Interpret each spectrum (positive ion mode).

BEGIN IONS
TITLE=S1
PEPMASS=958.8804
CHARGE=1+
601.5113 38
603.3701 38
631.3096 16
631.8255 9
657.5914 7
659.6624 100
661.5461 20 C41H73O6+
687.6850 6
941.2751 8
941.7816 30
END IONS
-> Ion formula C61H116NO6+; adduct and structure open. RT = 25.9 min

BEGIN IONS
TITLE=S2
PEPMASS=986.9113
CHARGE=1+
601.4196 50
603.5000 28 C38H67O5+
629.5642 31
631.6054 20 C42H79O3+
657.5706 20
659.6635 30 C45H87O2+
687.6341 100 C45H83O4+
689.6077 56 C44H81O5+
951.8919 8
969.7876 83
END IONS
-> Ion formula C63H120NO6+; adduct and structure open. Likely class: Glycerolipids. RT = 26.8 min

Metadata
Organism: Mus musculus
Acquired on: LTQ-FT Thermo Scientific
Preparation in this study: Lipid droplets isolated from mouse liver, lipids extracted, diluted 1:50 for TG and 1:3 for phospholipids; reverse-phase C18 UHPLC (Hypersil GOLD) with positive ESI on LTQ-FT Ultra.
Treatment: fed normal chow diet
Material: hepatocyte lipid droplets
Method: TG positive mode LC-MS, LTQ ion trap
Genotype: wild type
Data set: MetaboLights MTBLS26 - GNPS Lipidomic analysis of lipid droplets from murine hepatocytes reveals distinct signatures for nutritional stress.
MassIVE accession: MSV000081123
